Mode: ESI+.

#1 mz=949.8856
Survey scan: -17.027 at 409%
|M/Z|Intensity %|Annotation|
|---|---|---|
|57.070|3||
|67.054|6|C5H7+|
|69.070|3||
|71.086|3||
|79.054|3||
|81.070|7|C6H9+|
|83.085|5|C6H11+|
|88.112|100|C5H14N+|
|89.115|22||
|90.055|3||
|90.091|3||
|91.054|3||
|93.070|3||
|95.085|9|C7H11+|
|97.101|3||
|107.085|2||
|109.101|5|C8H13+|
|119.085|3||
|121.101|5|C9H13+|
|123.116|2||
|131.085|2||
|133.101|2||
|135.117|3||
|265.252|2||
|603.534|3||
|605.546|4||
|651.532|2||
Interpretation: Ion formula C59H117N2O6+; adduct and structure open. This ion alone may not settle the call. Estimated probability 0.91. It comes off at 1471 s. Energy setting: 27.5.

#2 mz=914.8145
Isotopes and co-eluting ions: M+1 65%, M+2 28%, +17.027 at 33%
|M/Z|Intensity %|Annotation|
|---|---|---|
|55.055|13|C4H7+|
|57.070|22|C4H9+|
|67.054|44|C5H7+|
|69.070|42|C5H9+|
|71.086|17|C5H11+|
|79.054|10|C6H7+|
|81.070|83|C6H9+|
|83.085|45|C6H11+|
|85.101|14|C6H13+|
|93.070|14|C7H9+|
|95.085|100|C7H11+|
|97.101|37|C7H13+|
|102.128|10||
|107.085|19|C8H11+|
|109.101|57|C8H13+|
|111.117|20|C8H15+|
|121.101|37|C9H13+|
|123.117|37|C9H15+|
|135.117|34|C10H15+|
|137.133|16|C10H17+|
|149.132|21|C11H17+|
|151.148|9|C11H19+|
|161.132|8|C12H17+|
|163.148|12|C12H19+|
|177.163|10|C13H21+|
|247.242|10|C18H31+|
|263.236|21|C18H31O+|
|264.268|16|C18H34N+|
|265.252|21|C18H33O+|
|279.268|9|C19H35O+|
|339.288|10|C21H39O3+|
|599.502|11|C39H67O4+|
|601.518|83|C39H69O4+|
|603.534|9|C39H71O4+|
|615.533|95|C40H71O4+|
|617.549|88|C40H73O4+|
Interpretation: Ion formula C58H108NO6+; adduct and structure open. Class: Glycerolipids. Estimated probability 0.99. It comes off at 1469 s. Energy setting: 27.5.

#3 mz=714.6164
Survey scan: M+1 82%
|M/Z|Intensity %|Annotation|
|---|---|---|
|57.070|5|C4H9+|
|71.086|8|C5H11+|
|81.070|8|C6H9+|
|83.085|7|C6H11+|
|85.101|4|C6H13+|
|95.085|12|C7H11+|
|97.101|7|C7H13+|
|109.101|15|C8H13+|
|111.117|7|C8H15+|
|121.101|8|C9H13+|
|123.117|9|C9H15+|
|125.132|4|C9H17+|
|133.101|5|C10H13+|
|135.117|20|C10H15+|
|137.132|4||
|147.117|27|C11H15+|
|149.132|12|C11H17+|
|161.132|29|C12H17+|
|163.148|4|C12H19+|
|165.163|5|C12H21+|
|175.148|14|C13H19+|
|179.179|4|C13H23+|
|189.163|8|C14H21+|
|203.179|8|C15H23+|
|215.179|9|C16H23+|
|217.195|5|C16H25+|
|219.210|4|C16H27+|
|229.195|6|C17H25+|
|233.226|7|C17H29+|
|243.210|11|C18H27+|
|247.241|5|C18H31+|
|257.226|7|C19H29+|
|259.241|8|C19H31+|
|273.257|5|C20H33+|
|287.273|7|C21H35+|
|369.351|100|C27H45+|
Interpretation: Level 3: CE 22:6 | C49H76O2 | [M+NH4]+. It comes off at 1477 s. Energy setting: 27.5.

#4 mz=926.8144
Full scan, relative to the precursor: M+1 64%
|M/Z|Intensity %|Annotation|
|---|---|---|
|57.070|40|C4H9+|
|67.054|46|C5H7+|
|69.070|39|C5H9+|
|71.086|34|C5H11+|
|79.054|18|C6H7+|
|81.070|62|C6H9+|
|83.085|41|C6H11+|
|85.101|27|C6H13+|
|91.054|21|C7H7+|
|93.070|34|C7H9+|
|95.085|100|C7H11+|
|97.101|45|C7H13+|
|105.070|21|C8H9+|
|107.085|29|C8H11+|
|109.101|57|C8H13+|
|111.116|17|C8H15+|
|117.070|15|C9H9+|
|119.085|22|C9H11+|
|121.101|49|C9H13+|
|123.117|22|C9H15+|
|131.085|23|C10H11+|
|133.101|23|C10H13+|
|135.117|40|C10H15+|
|137.132|15|C10H17+|
|145.101|15|C11H13+|
|147.117|14|C11H15+|
|149.132|22|C11H17+|
|203.179|35|C15H23+|
|265.252|24|C18H33O+|
|339.289|41|C21H39O3+|
|341.304|17|C21H41O3+|
|577.518|30|C37H69O4+|
|603.533|44|C39H71O4+|
|605.551|29|C39H73O4+|
|627.533|45|C41H71O4+|
|653.552|20|C43H73O4+|
Interpretation: Level 3: TG 56:5 | C59H104O6 | [M+NH4]+. It comes off at 1466 s. Energy setting: 27.5.

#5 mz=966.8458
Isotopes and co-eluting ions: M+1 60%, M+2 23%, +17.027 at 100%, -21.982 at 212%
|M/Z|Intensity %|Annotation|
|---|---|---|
|55.055|22|C4H7+|
|57.070|54|C4H9+|
|67.054|52|C5H7+|
|69.070|48|C5H9+|
|71.086|48|C5H11+|
|74.096|41||
|79.054|27|C6H7+|
|81.070|91|C6H9+|
|83.085|60|C6H11+|
|85.101|24|C6H13+|
|88.112|27||
|91.054|28|C7H7+|
|93.070|33|C7H9+|
|95.085|100|C7H11+|
|97.101|55|C7H13+|
|102.128|93||
|105.070|25|C8H9+|
|107.086|29|C8H11+|
|109.101|69|C8H13+|
|117.070|24|C9H9+|
|119.085|34|C9H11+|
|121.101|41|C9H13+|
|123.117|35|C9H15+|
|131.085|41|C10H11+|
|133.101|34|C10H13+|
|135.117|32|C10H15+|
|145.101|31|C11H13+|
|149.132|19|C11H17+|
|161.132|18|C12H17+|
|203.179|21|C15H23+|
|265.252|22|C18H33O+|
|617.551|25||
|619.564|57|C40H75O4+|
|645.578|22||
|651.535|20|C43H71O4+|
|667.566|19|C44H75O4+|
Interpretation: Ion formula C62H112NO6+; adduct and structure open. Estimated probability 0.92. It comes off at 1482 s. Energy setting: 27.5.

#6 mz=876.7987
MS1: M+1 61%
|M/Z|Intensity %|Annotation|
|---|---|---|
|55.055|4||
|57.070|13|C4H9+|
|67.054|10|C5H7+|
|67.059|2||
|69.070|15|C5H9+|
|71.086|13|C5H11+|
|79.054|2||
|81.070|21|C6H9+|
|83.085|20|C6H11+|
|85.101|10|C6H13+|
|93.070|3||
|95.085|29|C7H11+|
|97.101|17|C7H13+|
|107.085|4||
|109.101|19|C8H13+|
|111.117|8|C8H15+|
|121.101|12|C9H13+|
|123.117|10|C9H15+|
|125.132|3||
|135.117|13|C10H15+|
|137.132|4|C10H17+|
|149.132|6|C11H17+|
|151.148|4||
|153.127|2||
|163.148|3||
|165.164|3||
|239.236|9|C16H31O+|
|247.241|7|C18H31+|
|265.252|20|C18H33O+|
|313.272|3||
|339.289|3||
|575.502|3||
|577.518|100|C37H69O4+|
|578.522|3||
|603.534|47|C39H71O4+|
|605.549|3||
Interpretation: Level 3: TG 52:2 | C55H102O6 | [M+NH4]+. It comes off at 1469 s. Energy setting: 27.5.

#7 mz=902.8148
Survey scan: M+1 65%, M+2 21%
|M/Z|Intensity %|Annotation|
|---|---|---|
|55.055|5|C4H7+|
|57.070|7|C4H9+|
|67.054|13|C5H7+|
|67.059|4||
|69.070|17|C5H9+|
|71.086|6|C5H11+|
|79.054|3||
|81.070|22|C6H9+|
|83.085|19|C6H11+|
|85.065|2||
|85.101|3||
|93.070|5|C7H9+|
|95.085|27|C7H11+|
|97.101|17|C7H13+|
|107.085|5|C8H11+|
|109.101|16|C8H13+|
|111.080|3||
|111.117|10|C8H15+|
|121.101|16|C9H13+|
|123.117|7|C9H15+|
|135.117|17|C10H15+|
|137.132|4||
|139.111|2||
|149.132|8|C11H17+|
|151.147|3||
|153.127|2||
|163.148|3||
|165.163|3||
|247.242|7|C18H31+|
|265.252|21|C18H33O+|
|339.289|5|C21H39O3+|
|601.517|7|C39H69O4+|
|603.534|100|C39H71O4+|
|604.536|6||
|605.549|7|C39H73O4+|
Interpretation: Level 3: TG 54:3 | C57H104O6 | [M+NH4]+. It comes off at 1474 s. Energy setting: 27.5.

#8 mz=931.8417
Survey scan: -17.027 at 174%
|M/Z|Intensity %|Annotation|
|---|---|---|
|55.055|9|C4H7+|
|57.070|11|C4H9+|
|67.054|31|C5H7+|
|69.070|26|C5H9+|
|74.096|100|C4H12N+|
|81.070|47|C6H9+|
|82.073|13||
|83.085|33|C6H11+|
|84.089|8||
|93.070|13|C7H9+|
|95.085|51|C7H11+|
|96.089|16||
|97.101|26|C7H13+|
|98.104|8||
|102.128|34|C6H16N+|
|107.085|9|C8H11+|
|109.101|31|C8H13+|
|110.104|10||
|111.117|12|C8H15+|
|121.101|23|C9H13+|
|122.104|9||
|123.117|17|C9H15+|
|135.117|21|C10H15+|
|136.120|8||
|149.132|10|C11H17+|
|265.252|9|C18H33O+|
|266.255|8||
|602.521|17||
|603.525|26||
|604.529|20|C38H70NO4+|
|605.541|12||
|630.552|19||
|631.556|36||
|632.562|37|C40H74NO4+|
|633.571|23||
|634.574|14|C40H76NO4+|
Interpretation: Ion formula C58H111N2O6+; adduct and structure open. This ion alone may not settle the call. Estimated probability 0.98. It comes off at 1471 s. Energy setting: 27.5.

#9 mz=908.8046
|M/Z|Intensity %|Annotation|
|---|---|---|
|57.034|32|C3H5O+|
|57.070|77|C4H9+|
|67.054|27|C5H7+|
|69.070|30|C5H9+|
|71.086|80|C5H11+|
|74.096|21|C4H12N+|
|79.054|10|C6H7+|
|81.070|32|C6H9+|
|83.085|33|C6H11+|
|85.101|67|C6H13+|
|88.112|18|C5H14N+|
|91.054|10|C7H7+|
|93.070|20|C7H9+|
|95.085|42|C7H11+|
|97.101|27|C7H13+|
|99.117|13|C7H15+|
|102.128|100|C6H16N+|
|103.131|9||
|105.070|9|C8H9+|
|107.086|13|C8H11+|
|109.101|25|C8H13+|
|111.117|14|C8H15+|
|119.085|10|C9H11+|
|121.101|23|C9H13+|
|123.117|11|C9H15+|
|131.086|11|C10H11+|
|135.117|18|C10H15+|
|149.132|10|C11H17+|
|265.251|10||
|561.521|13||
|603.534|22|C39H71O4+|
|604.538|41||
|625.515|29||
|626.519|55||
|650.516|15||
|651.526|21||
Interpretation: Ion formula C59H106NO5+; adduct and structure open. This ion alone may not settle the call. Estimated probability 0.98. It comes off at 1468 s. Energy setting: 27.5.

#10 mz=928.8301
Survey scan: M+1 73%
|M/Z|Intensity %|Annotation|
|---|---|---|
|55.055|11|C4H7+|
|57.070|21|C4H9+|
|67.054|41|C5H7+|
|69.070|38|C5H9+|
|71.086|15|C5H11+|
|79.054|11|C6H7+|
|81.070|80|C6H9+|
|83.085|45|C6H11+|
|85.101|14|C6H13+|
|93.070|21|C7H9+|
|95.085|97|C7H11+|
|97.101|43|C7H13+|
|107.085|18|C8H11+|
|109.101|59|C8H13+|
|111.117|22|C8H15+|
|121.101|40|C9H13+|
|123.117|29|C9H15+|
|133.101|8|C10H13+|
|135.117|39|C10H15+|
|137.132|13|C10H17+|
|149.132|18|C11H17+|
|151.148|10|C11H19+|
|161.132|8|C12H17+|
|163.148|17|C12H19+|
|247.241|13|C18H31+|
|263.236|12|C18H31O+|
|265.252|25|C18H33O+|
|293.282|15|C20H37O+|
|339.288|12|C21H39O3+|
|601.518|68|C39H69O4+|
|603.534|40|C39H71O4+|
|605.549|12|C39H73O4+|
|627.534|12|C41H71O4+|
|629.549|100|C41H73O4+|
|630.552|8||
|631.565|72|C41H75O4+|
Interpretation: triacylglycerol; TG 56:4; C59H106O6; [M+NH4]+. It comes off at 1478 s. Energy setting: 27.5.

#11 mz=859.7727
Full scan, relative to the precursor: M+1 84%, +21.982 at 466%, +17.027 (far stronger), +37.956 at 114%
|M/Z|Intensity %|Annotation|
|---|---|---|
|55.055|14|C4H7+|
|57.034|12|C3H5O+|
|57.070|74|C4H9+|
|67.054|34|C5H7+|
|69.070|49|C5H9+|
|71.086|75|C5H11+|
|81.070|68|C6H9+|
|83.085|74|C6H11+|
|85.101|51|C6H13+|
|93.070|10|C7H9+|
|95.085|100|C7H11+|
|97.101|61|C7H13+|
|99.117|10|C7H15+|
|107.085|14|C8H11+|
|109.101|63|C8H13+|
|111.117|24|C8H15+|
|121.101|39|C9H13+|
|123.117|35|C9H15+|
|135.117|36|C10H15+|
|137.132|14|C10H17+|
|149.132|15|C11H17+|
|151.148|9|C11H19+|
|165.164|7|C12H21+|
|184.073|14||
|239.237|13|C16H31O+|
|247.242|13|C18H31+|
|265.252|37|C18H33O+|
|313.274|18|C19H37O3+|
|339.288|11|C21H39O3+|
|529.492|9||
|575.503|9|C37H67O4+|
|576.504|12||
|577.519|74|C37H69O4+|
|601.517|13|C39H69O4+|
|602.522|23||
|603.534|54|C39H71O4+|
Interpretation: Ion C55H103O6+, likely [M+H]+ of C55H102O6; structure open. Class: Glycerolipids. Estimated probability 0.95. It comes off at 1480 s. Energy setting: 27.5.

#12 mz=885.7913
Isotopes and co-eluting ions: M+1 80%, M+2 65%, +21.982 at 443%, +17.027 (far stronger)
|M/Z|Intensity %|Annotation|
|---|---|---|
|55.055|22|C4H7+|
|57.070|45|C4H9+|
|67.054|42|C5H7+|
|69.070|73|C5H9+|
|71.086|37|C5H11+|
|74.096|11||
|79.054|11|C6H7+|
|81.070|93|C6H9+|
|83.085|96|C6H11+|
|85.101|22|C6H13+|
|93.070|16|C7H9+|
|95.085|100|C7H11+|
|97.101|91|C7H13+|
|107.085|18|C8H11+|
|109.101|58|C8H13+|
|111.080|11|C7H11O+|
|111.117|46|C8H15+|
|121.101|48|C9H13+|
|123.117|38|C9H15+|
|125.132|9|C9H17+|
|135.116|49|C10H15+|
|137.132|17|C10H17+|
|149.132|26|C11H17+|
|151.148|10|C11H19+|
|163.147|8|C12H19+|
|165.163|9|C12H21+|
|184.073|10||
|247.241|20|C18H31+|
|265.252|43|C18H33O+|
|339.289|38|C21H39O3+|
|529.497|10|C36H65O2+|
|587.538|8|C39H71O3+|
|588.539|9||
|600.502|8||
|603.534|100|C39H71O4+|
|885.782|12|C57H105O6+ (precursor)|
Interpretation: Ion C57H105O6+, likely [M+H]+ of C57H104O6; structure open. Class: Glycerolipids. Estimated probability 0.98. It comes off at 1470 s. Energy setting: 27.5.

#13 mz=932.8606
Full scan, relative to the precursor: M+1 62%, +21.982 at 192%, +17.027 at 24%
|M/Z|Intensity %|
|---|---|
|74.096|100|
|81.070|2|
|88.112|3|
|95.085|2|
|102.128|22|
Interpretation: Ion formula C59H114NO6+; adduct and structure open. Class: Glycerolipids. Estimated probability 0.96. It comes off at 1470 s. Energy setting: 27.5.

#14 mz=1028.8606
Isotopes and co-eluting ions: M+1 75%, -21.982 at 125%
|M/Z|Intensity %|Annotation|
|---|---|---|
|55.055|17|C4H7+|
|57.070|28|C4H9+|
|67.054|73|C5H7+|
|69.070|36|C5H9+|
|71.086|24|C5H11+|
|79.054|35|C6H7+|
|81.070|92|C6H9+|
|83.085|41|C6H11+|
|85.101|16|C6H13+|
|88.112|17||
|91.054|61|C7H7+|
|93.070|56|C7H9+|
|95.085|100|C7H11+|
|97.101|31|C7H13+|
|102.127|23||
|105.070|39|C8H9+|
|107.086|38|C8H11+|
|109.101|56|C8H13+|
|117.070|30|C9H9+|
|119.085|50|C9H11+|
|121.101|57|C9H13+|
|123.116|19|C9H15+|
|131.085|47|C10H11+|
|133.101|33|C10H13+|
|135.116|34|C10H15+|
|145.101|35|C11H13+|
|147.116|25|C11H15+|
|157.101|14|C12H13+|
|159.116|21|C12H15+|
|161.132|16|C12H17+|
|171.116|21|C13H15+|
|173.132|14|C13H17+|
|185.132|15|C14H17+|
|203.179|21|C15H23+|
|681.583|40||
|683.601|17|C48H77NO+•|
Interpretation: Ion formula C67H114NO6+; adduct and structure open. Class: Glycerolipids. Estimated probability 0.92. It comes off at 1468 s. Energy setting: 27.5.

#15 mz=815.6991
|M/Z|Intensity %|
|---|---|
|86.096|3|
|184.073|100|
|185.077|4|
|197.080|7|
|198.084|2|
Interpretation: Fragments are those of a sphingomyelin. Mass fits SM 42:1;O2, C47H95N2O6P, as [M+H]+. It comes off at 1474 s. Energy setting: 27.5.

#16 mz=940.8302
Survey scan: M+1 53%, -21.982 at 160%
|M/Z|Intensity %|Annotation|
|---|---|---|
|55.055|17|C4H7+|
|57.070|35|C4H9+|
|67.054|47|C5H7+|
|69.070|37|C5H9+|
|71.086|25|C5H11+|
|79.054|16|C6H7+|
|81.070|84|C6H9+|
|83.085|53|C6H11+|
|85.101|18|C6H13+|
|93.070|37|C7H9+|
|95.085|100|C7H11+|
|97.101|43|C7H13+|
|105.070|15|C8H9+|
|107.085|29|C8H11+|
|109.101|61|C8H13+|
|111.117|21|C8H15+|
|119.085|15|C9H11+|
|121.101|62|C9H13+|
|123.117|29|C9H15+|
|131.085|15|C10H11+|
|133.101|16|C10H13+|
|135.117|45|C10H15+|
|137.132|12|C10H17+|
|147.116|12|C11H15+|
|149.132|24|C11H17+|
|177.163|12|C13H21+|
|203.179|15|C15H23+|
|265.252|19|C18H33O+|
|289.252|15|C20H33O+|
|339.287|16||
|591.536|19|C41H69NO+•|
|603.533|25|C39H71O4+|
|617.548|42|C40H73O4+|
|627.533|31|C41H71O4+|
|641.549|56|C42H73O4+|
|643.563|27|C42H75O4+|
Interpretation: Ion C60H110NO6+, likely [M+NH4]+ of C60H106O6; structure open. Class: Glycerolipids. Estimated probability 0.94. It comes off at 1472 s. Energy setting: 27.5.

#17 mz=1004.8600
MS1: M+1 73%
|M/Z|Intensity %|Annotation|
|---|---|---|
|55.055|22|C4H7+|
|57.070|26|C4H9+|
|67.054|62|C5H7+|
|69.070|48|C5H9+|
|71.086|20|C5H11+|
|79.054|28|C6H7+|
|81.070|100|C6H9+|
|83.085|56|C6H11+|
|85.101|14|C6H13+|
|91.054|32|C7H7+|
|93.070|44|C7H9+|
|95.085|96|C7H11+|
|97.101|47|C7H13+|
|105.070|29|C8H9+|
|107.085|32|C8H11+|
|109.101|51|C8H13+|
|111.117|17|C8H15+|
|117.070|20|C9H9+|
|119.085|29|C9H11+|
|121.101|50|C9H13+|
|123.116|29|C9H15+|
|131.085|26|C10H11+|
|133.101|27|C10H13+|
|135.117|36|C10H15+|
|137.132|16|C10H17+|
|145.101|24|C11H13+|
|147.117|13|C11H15+|
|149.132|19|C11H17+|
|159.117|18|C12H15+|
|161.132|15|C12H17+|
|171.117|13|C13H15+|
|173.132|13|C13H17+|
|203.179|16|C15H23+|
|649.516|12|C43H69O4+|
|657.579|29|C43H77O4+|
|659.596|32|C43H79O4+|
Interpretation: Ion C65H114NO6+, likely [M+NH4]+ of C65H110O6; structure open. Class: Glycerolipids. Estimated probability 0.94. It comes off at 1476 s. Energy setting: 27.5.

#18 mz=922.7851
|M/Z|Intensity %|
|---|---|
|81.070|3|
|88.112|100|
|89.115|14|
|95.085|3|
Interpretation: Ion formula C59H104NO6+; adduct and structure open. Class: Glycerolipids. Estimated probability 0.93. It comes off at 1479 s. Energy setting: 27.5.

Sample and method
Instrument: Thermo Q Exactive Orbitrap
Study design: Heart lipidomics of wild type and CHCHD10 S55L heterozygous knock-in mice fed a control or high fat diet from in utero until 75 days. The study tests how high fat diet alters the heart lipid profile in mutant versus wild type mice.
Method: positive mode
Run type: pooled QC
Sample: genotype: WT; sample source: Heart; treatment: Control Diet
Project: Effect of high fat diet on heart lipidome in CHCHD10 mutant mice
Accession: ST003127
